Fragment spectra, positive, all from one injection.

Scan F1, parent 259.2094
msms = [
    (77.006, 10, "C2H5OS+"),
    (83.086, 13, "C6H11+"),
    (85.101, 4, "C6H13+"),
    (91.021, 4, "C3H7OS+"),
    (95.086, 4, "C7H11+"),
    (97.101, 11, "C7H13+"),
    (111.117, 4, "C8H15+"),
    (129.018, 4),
    (133.068, 4, "C6H13OS+"),
    (259.209, 100, "C15H31OS+ (precursor)")
]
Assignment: C15H31OS+; most likely C15H30OS as [M+H]+. No structure assigned. Observed at 634 s.

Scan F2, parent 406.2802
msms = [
    (111.008, 4),
    (129.018, 100, "C5H5O4+"),
    (139.003, 4),
    (157.014, 6, "C6H5O5+"),
    (185.081, 82, "C9H13O4+"),
    (213.076, 2),
    (259.154, 26, "C13H23O5+"),
    (361.223, 2)
]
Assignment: C20H40NO7+; most likely C20H36O7 as [M+NH4]+. No structure assigned. Observed at 637 s.
Structure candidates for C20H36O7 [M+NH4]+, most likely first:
  28% CCCCCCOC(=O)C(O)(CC(=O)OCCCC)CC(=O)OCCCC
  15% CCCCCCOC(=O)CC(O)(CC(=O)OCCCC)C(=O)OCCCC (in silico)
  4% tributyl 2-ethoxypropane-1,2,3-tricarboxylate, CCCCOC(=O)CC(CC(=O)OCCCC)(OCC)C(=O)OCCCC
  53% other

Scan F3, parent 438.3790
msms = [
    (85.101, 40, "C6H13+"),
    (89.060, 100),
    (131.107, 17, "C7H15O2+"),
    (133.086, 11),
    (141.164, 6, "C10H21+"),
    (177.112, 9),
    (229.217, 35, "C14H29O2+"),
    (273.243, 10),
    (393.322, 46, "C21H45O6+ (C2H7N lost)"),
    (438.375, 20, "C23H52NO6+ (precursor)")
]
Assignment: C23H52NO6+; most likely C23H48O6 as [M+NH4]+. No structure assigned. Observed at 638 s.

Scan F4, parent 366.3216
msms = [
    (83.086, 13, "C6H11+"),
    (85.101, 100, "C6H13+"),
    (89.060, 87),
    (99.117, 10, "C7H15+"),
    (117.091, 12, "C6H13O2+"),
    (133.086, 34),
    (141.164, 15, "C10H21+"),
    (185.190, 14, "C12H25O+"),
    (273.243, 17, "C16H33O3+ (C3H11NO2 lost)"),
    (349.295, 41, "C19H41O5+ (NH3 lost)")
]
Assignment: C19H44NO5+; most likely C19H40O5 as [M+NH4]+. No structure assigned. Observed at 639 s.

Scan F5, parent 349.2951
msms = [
    (83.086, 12, "C6H11+"),
    (85.101, 100, "C6H13+"),
    (87.044, 11, "C4H7O2+"),
    (89.060, 88),
    (99.117, 9, "C7H15+"),
    (103.076, 7, "C5H11O2+"),
    (117.091, 8, "C6H13O2+"),
    (133.086, 25),
    (141.164, 9, "C10H21+"),
    (185.190, 7, "C12H25O+")
]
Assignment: Ion formula C19H41O5+; adduct and structure open. Observed at 639 s.

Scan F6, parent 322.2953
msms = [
    (83.086, 7, "C6H11+"),
    (85.101, 33, "C6H13+"),
    (87.044, 7, "C4H7O2+"),
    (89.060, 100),
    (131.107, 13, "C7H15O2+"),
    (147.102, 6, "C7H15O3+"),
    (165.112, 3),
    (229.217, 12, "C14H29O2+ (C3H11NO2 lost)"),
    (287.258, 5, "C17H35O3+ (H2O + NH3 lost)"),
    (305.269, 10, "C17H37O4+ (NH3 lost)")
]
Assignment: C17H40NO4+; most likely C17H36O4 as [M+NH4]+. No structure assigned. Likely class: Organooxygen compounds. Observed at 640 s.
Structure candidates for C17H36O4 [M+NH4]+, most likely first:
  16% CCCCCCCCCCOCCOCCOCC(C)O (in silico)
  84% other

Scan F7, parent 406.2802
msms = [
    (95.086, 8, "C7H11+"),
    (111.008, 3),
    (111.117, 60, "C8H15+"),
    (129.018, 100, "C5H5O4+"),
    (139.003, 4),
    (157.013, 8, "C6H5O5+"),
    (158.118, 4),
    (185.081, 82, "C9H13O4+"),
    (199.169, 30, "C12H23O2+"),
    (259.154, 28, "C13H23O5+")
]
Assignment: C20H40NO7+; most likely C20H36O7 as [M+NH4]+. No structure assigned. Observed at 643 s.

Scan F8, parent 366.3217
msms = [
    (85.101, 100, "C6H13+"),
    (89.060, 84),
    (99.117, 8, "C7H15+"),
    (103.075, 7, "C5H11O2+"),
    (133.086, 40),
    (141.164, 8, "C10H21+"),
    (151.097, 12, "C6H15O4+"),
    (195.123, 15, "C8H19O5+"),
    (243.232, 8),
    (349.295, 41, "C19H41O5+ (NH3 lost)")
]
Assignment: C19H44NO5+; most likely C19H40O5 as [M+NH4]+. No structure assigned. Observed at 645 s.

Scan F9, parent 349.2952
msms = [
    (83.086, 8, "C6H11+"),
    (85.101, 100, "C6H13+"),
    (87.044, 5, "C4H7O2+"),
    (89.060, 94),
    (99.117, 7, "C7H15+"),
    (103.075, 5, "C5H11O2+"),
    (133.086, 28),
    (151.097, 10, "C6H15O4+"),
    (195.123, 8, "C8H19O5+"),
    (349.297, 5, "C19H41O5+ (precursor)")
]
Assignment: Ion formula C19H41O5+; adduct and structure open. Likely class: Organooxygen compounds. Observed at 645 s.

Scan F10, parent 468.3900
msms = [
    (83.086, 6, "C6H11+"),
    (85.101, 50, "C6H13+"),
    (87.044, 7, "C4H7O2+"),
    (89.060, 100),
    (117.091, 5, "C6H13O2+"),
    (131.107, 10, "C7H15O2+"),
    (133.086, 7),
    (177.112, 8),
    (229.217, 20, "C14H29O2+"),
    (273.243, 7)
]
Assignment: C24H54NO7+; most likely C24H50O7 as [M+NH4]+. No structure assigned. Observed at 649 s.

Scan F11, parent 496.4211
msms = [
    (85.101, 49, "C6H13+"),
    (89.060, 100),
    (131.107, 21, "C7H15O2+"),
    (141.164, 10, "C10H21+"),
    (177.113, 9),
    (185.190, 9, "C12H25O+"),
    (229.217, 50, "C14H29O2+"),
    (273.243, 21),
    (451.364, 22, "C24H51O7+ (C2H7N lost)"),
    (496.424, 22, "C26H58NO7+ (precursor)")
]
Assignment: C26H58NO7+; most likely C26H54O7 as [M+NH4]+. No structure assigned. Observed at 651 s.

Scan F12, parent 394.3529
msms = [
    (85.101, 44, "C6H13+"),
    (87.044, 68, "C4H7O2+"),
    (89.060, 100),
    (133.086, 33),
    (151.097, 24, "C6H15O4+"),
    (195.123, 41, "C8H19O5+"),
    (229.217, 10),
    (349.296, 9, "C19H41O5+ (C2H7N lost)"),
    (363.311, 10, "C20H43O5+ (CH5N lost)"),
    (377.327, 33, "C21H45O5+ (NH3 lost)")
]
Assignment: C21H48NO5+; most likely C21H44O5 as [M+NH4]+. No structure assigned. Likely class: Organooxygen compounds. Observed at 654 s.
Structure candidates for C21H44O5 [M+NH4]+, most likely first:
  39% 2-[2-[2-(2-tridecoxyethoxy)ethoxy]ethoxy]ethanol, CCCCCCCCCCCCCOCCOCCOCCOCCO
  11% 2-[2-[2-[2-(11-methyldodecoxy)ethoxy]ethoxy]ethoxy]ethanol, CC(C)CCCCCCCCCCOCCOCCOCCOCCO
  3% CCCCCCCCCC(C)CCOCCOCCOCCOCCO (in silico)
  47% other

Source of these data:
Source given for the study: environmental samples
Instrument: Q Exactive
Study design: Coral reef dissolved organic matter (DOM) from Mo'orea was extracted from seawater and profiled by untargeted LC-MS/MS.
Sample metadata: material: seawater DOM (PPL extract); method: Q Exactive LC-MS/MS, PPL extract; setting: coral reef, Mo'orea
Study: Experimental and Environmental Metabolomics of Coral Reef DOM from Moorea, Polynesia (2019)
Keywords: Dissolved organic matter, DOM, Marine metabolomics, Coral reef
